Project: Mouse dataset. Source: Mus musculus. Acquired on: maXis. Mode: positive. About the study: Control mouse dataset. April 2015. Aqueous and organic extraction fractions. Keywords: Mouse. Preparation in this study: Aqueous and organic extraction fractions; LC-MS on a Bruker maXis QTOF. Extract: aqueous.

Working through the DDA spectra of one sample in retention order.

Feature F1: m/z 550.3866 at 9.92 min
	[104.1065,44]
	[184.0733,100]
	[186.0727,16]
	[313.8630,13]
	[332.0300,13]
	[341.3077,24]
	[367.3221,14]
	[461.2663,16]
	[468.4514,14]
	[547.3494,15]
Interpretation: Level 3: LPC 20:1 | C28H56NO7P | [M+H]+.
Peak formulas, by exact mass: 104.1065 C5H14NO+

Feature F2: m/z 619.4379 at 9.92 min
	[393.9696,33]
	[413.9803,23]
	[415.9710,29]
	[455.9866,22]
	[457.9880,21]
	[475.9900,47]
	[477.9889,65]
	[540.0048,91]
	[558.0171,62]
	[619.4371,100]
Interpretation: Unknown.

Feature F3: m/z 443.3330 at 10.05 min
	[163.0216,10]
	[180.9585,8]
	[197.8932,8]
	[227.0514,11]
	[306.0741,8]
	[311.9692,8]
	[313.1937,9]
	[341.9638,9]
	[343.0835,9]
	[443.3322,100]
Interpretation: Not annotated.

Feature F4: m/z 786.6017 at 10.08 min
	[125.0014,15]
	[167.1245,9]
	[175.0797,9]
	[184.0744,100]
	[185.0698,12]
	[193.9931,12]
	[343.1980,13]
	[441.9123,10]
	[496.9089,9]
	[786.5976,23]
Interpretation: Level 3: PC 36:2 | C44H84NO8P | [M+H]+. Only the total of carbons and double bonds is known.

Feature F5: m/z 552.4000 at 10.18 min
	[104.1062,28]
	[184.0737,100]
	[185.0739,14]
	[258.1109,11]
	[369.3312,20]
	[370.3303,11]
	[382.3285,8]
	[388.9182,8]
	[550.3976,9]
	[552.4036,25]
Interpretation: Fragments are those of a lysophosphatidylcholine. Mass fits LPC 20:0, C28H58NO7P, as [M+H]+.
Peak formulas, by exact mass: 104.1062 C5H14NO+ | 370.3303 C22H44NO3+ | 382.3285 C23H44NO3+

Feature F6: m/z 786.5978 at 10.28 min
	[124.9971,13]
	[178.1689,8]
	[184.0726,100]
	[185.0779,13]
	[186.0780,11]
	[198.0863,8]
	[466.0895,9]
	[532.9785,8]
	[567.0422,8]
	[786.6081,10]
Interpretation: Level 3: PC 36:2 | C44H84NO8P | [M+H]+. Sum composition; the individual chains are not resolved.

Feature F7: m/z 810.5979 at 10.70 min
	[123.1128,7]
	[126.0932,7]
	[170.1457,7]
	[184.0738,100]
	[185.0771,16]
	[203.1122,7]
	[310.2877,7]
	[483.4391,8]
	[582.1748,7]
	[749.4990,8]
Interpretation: PC 38:4, C46H84NO8P, [M+H]+; phosphatidylcholine by its class-specific fragments.
Peak formulas, by exact mass: 483.4391 C30H59O4+

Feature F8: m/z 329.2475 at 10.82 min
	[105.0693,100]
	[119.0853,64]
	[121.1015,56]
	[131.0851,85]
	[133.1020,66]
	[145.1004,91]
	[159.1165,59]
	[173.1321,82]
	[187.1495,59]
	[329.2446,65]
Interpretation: Ion formula C22H33O2+; adduct and structure open. (p = 1.00).
Peak formulas, by exact mass: 105.0693 C8H9+ | 119.0853 C9H11+ | 121.1015 C9H13+ | 131.0851 C10H11+ | 133.1020 C10H13+ | 145.1004 C11H13+ | 159.1165 C12H15+ | 173.1321 C13H17+ | 329.2446 C22H33O2+ precursor

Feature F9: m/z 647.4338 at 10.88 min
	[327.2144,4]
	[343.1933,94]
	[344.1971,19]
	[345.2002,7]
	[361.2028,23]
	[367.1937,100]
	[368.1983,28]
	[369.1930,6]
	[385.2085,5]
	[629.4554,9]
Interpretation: No confident match or formula.

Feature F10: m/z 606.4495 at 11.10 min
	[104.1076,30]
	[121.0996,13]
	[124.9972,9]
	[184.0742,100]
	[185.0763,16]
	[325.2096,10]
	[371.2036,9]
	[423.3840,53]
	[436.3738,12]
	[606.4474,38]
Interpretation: [M+H]+ of LPC 24:1, C32H64NO7P (rule-based lipid annotation).
Peak formulas, by exact mass: 104.1076 C5H14NO+ | 423.3840 C27H51O3+ | 606.4474 C32H65NO7P+ precursor

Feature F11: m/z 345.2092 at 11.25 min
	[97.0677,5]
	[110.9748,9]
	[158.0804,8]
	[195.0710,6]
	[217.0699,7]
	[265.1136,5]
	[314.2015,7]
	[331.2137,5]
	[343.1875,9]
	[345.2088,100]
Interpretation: Not annotated.

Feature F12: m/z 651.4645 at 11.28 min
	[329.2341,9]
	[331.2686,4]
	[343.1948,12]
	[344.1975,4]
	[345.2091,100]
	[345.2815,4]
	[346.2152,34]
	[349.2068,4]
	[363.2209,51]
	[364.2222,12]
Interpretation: No confident match or formula.

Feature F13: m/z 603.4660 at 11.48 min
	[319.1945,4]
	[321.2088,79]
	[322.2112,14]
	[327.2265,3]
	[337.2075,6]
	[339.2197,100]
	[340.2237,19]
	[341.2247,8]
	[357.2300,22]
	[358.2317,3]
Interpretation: No confident match or formula.

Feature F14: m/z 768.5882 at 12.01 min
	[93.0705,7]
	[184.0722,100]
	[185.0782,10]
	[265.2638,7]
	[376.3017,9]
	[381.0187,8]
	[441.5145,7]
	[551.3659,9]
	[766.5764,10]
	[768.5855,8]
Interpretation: Level 3: PC O-36:4 | C44H82NO7P | [M+H]+. Sum composition; the individual chains are not resolved.
Peak formulas, by exact mass: 93.0705 C7H9+ | 376.3017 C27H38N+ | 768.5855 C44H83NO7P+ precursor

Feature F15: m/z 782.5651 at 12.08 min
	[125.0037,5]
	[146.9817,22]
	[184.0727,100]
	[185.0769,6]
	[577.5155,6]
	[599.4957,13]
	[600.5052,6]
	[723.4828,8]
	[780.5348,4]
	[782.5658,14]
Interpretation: Ion formula C42H82NNaO8P+; adduct and structure open. (p = 0.97).
Peak formulas, by exact mass: 146.9817 C2H5NaO4P+ | 600.5052 C33H72NNaO4P+ | 782.5658 C42H82NNaO8P+ precursor

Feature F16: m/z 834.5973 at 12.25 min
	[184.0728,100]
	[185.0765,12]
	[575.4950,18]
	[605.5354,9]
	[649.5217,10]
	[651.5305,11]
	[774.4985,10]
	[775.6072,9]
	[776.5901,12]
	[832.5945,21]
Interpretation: Fragments are those of a phosphatidylcholine. Mass fits PC 40:6, C48H84NO8P, as [M+H]+. Sum composition; the individual chains are not resolved.
Peak formulas, by exact mass: 776.5901 C46H83NO6P+ (C2H2O2 lost)

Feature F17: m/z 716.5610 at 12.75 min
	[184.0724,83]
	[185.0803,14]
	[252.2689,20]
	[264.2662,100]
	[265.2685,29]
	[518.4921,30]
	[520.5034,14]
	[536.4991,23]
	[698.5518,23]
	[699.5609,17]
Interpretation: Lipid: PC O-32:2 (C40H78NO7P, [M+H]+).
Peak formulas, by exact mass: 185.0803 C9H13O4+ | 252.2689 C17H34N+ | 264.2662 C18H34N+ | 518.4921 C34H64NO2+ | 536.4991 C34H66NO3+ | 698.5518 C40H77NO6P+ (H2O lost)

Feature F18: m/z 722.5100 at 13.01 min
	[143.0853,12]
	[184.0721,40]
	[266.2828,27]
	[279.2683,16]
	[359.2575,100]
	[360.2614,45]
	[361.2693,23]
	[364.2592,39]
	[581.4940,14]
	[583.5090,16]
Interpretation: Ion formula C41H73NO7P+; adduct and structure open. (p = 1.00).
Peak formulas, by exact mass: 143.0853 C11H11+ | 266.2828 C18H36N+ | 279.2683 C19H35O+ | 359.2575 C23H35O3+ | 364.2592 C18H39NO4P+ | 581.4940 C39H65O3+ | 583.5090 C39H67O3+

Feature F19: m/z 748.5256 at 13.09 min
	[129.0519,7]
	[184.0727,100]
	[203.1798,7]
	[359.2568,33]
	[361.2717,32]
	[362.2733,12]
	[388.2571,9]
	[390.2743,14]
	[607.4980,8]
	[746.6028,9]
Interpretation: Ion formula C43H75NO7P+; adduct and structure open. (p = 1.00).
Peak formulas, by exact mass: 203.1798 C15H23+ | 359.2568 C23H35O3+ | 361.2717 C23H37O3+ | 390.2743 C20H41NO4P+

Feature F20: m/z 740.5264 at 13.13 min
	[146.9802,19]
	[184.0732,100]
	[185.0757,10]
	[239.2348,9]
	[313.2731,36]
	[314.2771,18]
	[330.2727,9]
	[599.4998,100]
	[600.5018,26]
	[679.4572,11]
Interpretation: Ion formula C41H75NO8P+; adduct and structure open. (p = 1.00).
Peak formulas, by exact mass: 239.2348 C16H31O+ | 313.2731 C19H37O3+ | 599.4998 C39H67O4+ | 679.4572 C38H66NO7P+•

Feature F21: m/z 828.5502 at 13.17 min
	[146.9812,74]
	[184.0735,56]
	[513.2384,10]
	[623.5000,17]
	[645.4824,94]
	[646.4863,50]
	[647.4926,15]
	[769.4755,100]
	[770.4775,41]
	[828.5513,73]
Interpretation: Ion formula C46H80NNaO8P+; adduct and structure open. Likely class: Glycerophospholipids. (p = 0.98).
Peak formulas, by exact mass: 146.9812 C2H5NaO4P+ | 513.2384 C27H39NaO6P+ | 769.4755 C43H71NaO8P+ (C3H9N lost) | 828.5513 C46H80NNaO8P+ precursor

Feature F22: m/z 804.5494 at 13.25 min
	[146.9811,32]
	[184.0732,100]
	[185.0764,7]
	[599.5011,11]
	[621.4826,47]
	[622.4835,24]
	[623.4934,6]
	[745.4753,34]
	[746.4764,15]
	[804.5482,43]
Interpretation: Ion formula C44H80NNaO8P+; adduct and structure open. (p = 0.98).
Peak formulas, by exact mass: 146.9811 C2H5NaO4P+ | 745.4753 C41H71NaO8P+ (C3H9N lost) | 804.5482 C44H80NNaO8P+ precursor

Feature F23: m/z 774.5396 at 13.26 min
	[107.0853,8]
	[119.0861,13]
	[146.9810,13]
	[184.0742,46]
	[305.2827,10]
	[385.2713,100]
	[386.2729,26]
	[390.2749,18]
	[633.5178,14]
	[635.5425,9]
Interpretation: Ion formula C45H77NO7P+; adduct and structure open. (p = 1.00).
Peak formulas, by exact mass: 107.0853 C8H11+ | 119.0861 C9H11+ | 305.2827 C21H37O+ | 390.2749 C20H41NO4P+ | 635.5425 C43H71O3+

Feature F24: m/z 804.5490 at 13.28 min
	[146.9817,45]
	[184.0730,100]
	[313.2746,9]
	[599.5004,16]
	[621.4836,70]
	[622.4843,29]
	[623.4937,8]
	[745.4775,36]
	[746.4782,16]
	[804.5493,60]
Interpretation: Ion formula C44H80NNaO8P+; adduct and structure open. (p = 0.98).
Peak formulas, by exact mass: 146.9817 C2H5NaO4P+ | 313.2746 C19H37O3+ | 745.4775 C41H71NaO8P+ (C3H9N lost) | 804.5493 C44H80NNaO8P+ precursor

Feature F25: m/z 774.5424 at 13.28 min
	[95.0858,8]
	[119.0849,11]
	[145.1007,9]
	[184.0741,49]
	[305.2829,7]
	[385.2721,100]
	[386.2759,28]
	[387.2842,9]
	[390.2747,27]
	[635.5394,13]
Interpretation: Ion formula C45H77NO7P+; adduct and structure open. Likely class: Glycerophospholipids. (p = 1.00).
Peak formulas, by exact mass: 95.0858 C7H11+ | 119.0849 C9H11+ | 145.1007 C11H13+ | 305.2829 C21H37O+ | 390.2747 C20H41NO4P+ | 635.5394 C43H71O3+

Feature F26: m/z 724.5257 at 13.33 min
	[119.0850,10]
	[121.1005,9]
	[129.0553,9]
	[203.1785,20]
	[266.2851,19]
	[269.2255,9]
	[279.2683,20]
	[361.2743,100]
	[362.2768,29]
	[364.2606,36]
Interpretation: Ion formula C41H75NO7P+; adduct and structure open. (p = 1.00).
Peak formulas, by exact mass: 119.0850 C9H11+ | 121.1005 C9H13+ | 129.0553 C6H9O3+ | 203.1785 C15H23+ | 266.2851 C18H36N+ | 269.2255 C20H29+ | 279.2683 C19H35O+ | 361.2743 C23H37O3+

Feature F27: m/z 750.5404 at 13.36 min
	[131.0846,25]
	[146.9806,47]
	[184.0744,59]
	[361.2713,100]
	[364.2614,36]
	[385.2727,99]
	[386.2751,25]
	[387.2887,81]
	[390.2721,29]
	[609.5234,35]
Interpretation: Ion formula C43H77NO7P+; adduct and structure open. (p = 0.99).
Peak formulas, by exact mass: 131.0846 C10H11+ | 361.2713 C23H37O3+ | 387.2887 C25H39O3+ | 609.5234 C41H69O3+

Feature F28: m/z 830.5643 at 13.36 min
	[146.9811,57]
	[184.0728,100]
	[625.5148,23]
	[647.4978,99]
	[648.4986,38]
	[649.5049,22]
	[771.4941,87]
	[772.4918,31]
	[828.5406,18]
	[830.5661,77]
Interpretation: Ion formula C46H82NNaO8P+; adduct and structure open. (p = 0.94).
Peak formulas, by exact mass: 146.9811 C2H5NaO4P+ | 771.4941 C43H73NaO8P+ (C3H9N lost) | 772.4918 C42H72NNaO8P+ (C4H10 lost) | 830.5661 C46H82NNaO8P+ precursor

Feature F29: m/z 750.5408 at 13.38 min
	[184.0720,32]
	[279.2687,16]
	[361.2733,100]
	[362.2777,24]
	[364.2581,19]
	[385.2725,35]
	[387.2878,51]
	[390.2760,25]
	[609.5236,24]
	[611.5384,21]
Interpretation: Ion formula C43H77NO7P+; adduct and structure open. (p = 0.99).
Peak formulas, by exact mass: 279.2687 C19H35O+ | 361.2733 C23H37O3+ | 364.2581 C18H39NO4P+ | 387.2878 C25H39O3+ | 609.5236 C41H69O3+ | 611.5384 C41H71O3+

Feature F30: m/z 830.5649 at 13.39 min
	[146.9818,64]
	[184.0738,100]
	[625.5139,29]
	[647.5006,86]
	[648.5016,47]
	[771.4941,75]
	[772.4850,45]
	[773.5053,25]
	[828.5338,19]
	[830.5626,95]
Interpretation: Ion formula C46H82NNaO8P+; adduct and structure open. (p = 0.94).
Peak formulas, by exact mass: 146.9818 C2H5NaO4P+ | 771.4941 C43H73NaO8P+ (C3H9N lost) | 772.4850 C42H72NNaO8P+ (C4H10 lost) | 773.5053 C43H75NaO8P+ (C3H7N lost) | 830.5626 C46H82NNaO8P+ precursor

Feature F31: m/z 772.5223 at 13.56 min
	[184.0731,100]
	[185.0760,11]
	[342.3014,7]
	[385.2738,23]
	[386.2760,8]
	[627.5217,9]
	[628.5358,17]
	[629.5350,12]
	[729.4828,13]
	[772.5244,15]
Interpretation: Ion formula C43H76NNaO7P+; adduct and structure open. This ion alone may not settle the call. (p = 0.91).
Peak formulas, by exact mass: 342.3014 C20H40NO3+ | 385.2738 C25H37O3+ | 729.4828 C41H71NaO7P+ (C2H5N lost) | 772.5244 C43H76NNaO7P+ precursor

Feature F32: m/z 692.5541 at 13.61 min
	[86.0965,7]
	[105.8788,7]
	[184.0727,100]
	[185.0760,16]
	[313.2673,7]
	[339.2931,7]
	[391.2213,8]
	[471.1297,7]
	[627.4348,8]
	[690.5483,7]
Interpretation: Lipid: PC O-30:0 (C38H78NO7P, [M+H]+).
Peak formulas, by exact mass: 86.0965 C5H12N+

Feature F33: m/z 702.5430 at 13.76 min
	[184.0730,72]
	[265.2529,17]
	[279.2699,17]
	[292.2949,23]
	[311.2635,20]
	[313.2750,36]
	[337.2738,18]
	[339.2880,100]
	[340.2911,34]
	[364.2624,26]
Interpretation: Ion formula C39H77NO7P+; adduct and structure open. (p = 0.97).
Peak formulas, by exact mass: 265.2529 C18H33O+ | 279.2699 C19H35O+ | 313.2750 C19H37O3+ | 337.2738 C21H37O3+ | 339.2880 C21H39O3+

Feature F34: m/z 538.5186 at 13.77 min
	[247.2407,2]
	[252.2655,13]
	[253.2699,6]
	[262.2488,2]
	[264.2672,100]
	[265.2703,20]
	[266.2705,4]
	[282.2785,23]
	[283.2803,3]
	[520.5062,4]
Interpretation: Fragments are those of a ceramide. Mass fits Cer 18:1;O2/16:0, C34H67NO3, as [M+H]+.
Peak formulas, by exact mass: 264.2672 C18H34N+ | 282.2785 C18H36NO+ | 520.5062 C34H66NO2+ (H2O lost)

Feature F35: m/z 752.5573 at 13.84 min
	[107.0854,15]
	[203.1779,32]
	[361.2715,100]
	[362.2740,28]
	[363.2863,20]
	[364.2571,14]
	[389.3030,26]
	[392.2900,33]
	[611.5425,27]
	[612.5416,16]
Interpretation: Ion formula C43H79NO7P+; adduct and structure open. (p = 0.99).
Peak formulas, by exact mass: 107.0854 C8H11+ | 203.1779 C15H23+ | 361.2715 C23H37O3+ | 363.2863 C23H39O3+ | 389.3030 C25H41O3+ | 392.2900 C20H43NO4P+ | 611.5425 C41H71O3+

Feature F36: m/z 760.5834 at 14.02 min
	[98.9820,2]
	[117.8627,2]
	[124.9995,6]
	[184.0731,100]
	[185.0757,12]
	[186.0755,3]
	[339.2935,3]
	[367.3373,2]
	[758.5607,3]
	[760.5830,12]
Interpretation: Level 3: PC 34:1 | C42H82NO8P | [M+H]+.
Peak formulas, by exact mass: 124.9995 C2H6O4P+ | 760.5830 C42H83NO8P+ precursor

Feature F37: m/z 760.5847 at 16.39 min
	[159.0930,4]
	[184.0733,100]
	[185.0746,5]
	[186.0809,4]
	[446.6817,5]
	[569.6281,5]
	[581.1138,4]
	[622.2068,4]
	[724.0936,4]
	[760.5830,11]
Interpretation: Level 3: PC 34:1 | C42H82NO8P | [M+H]+. Sum composition; the individual chains are not resolved.
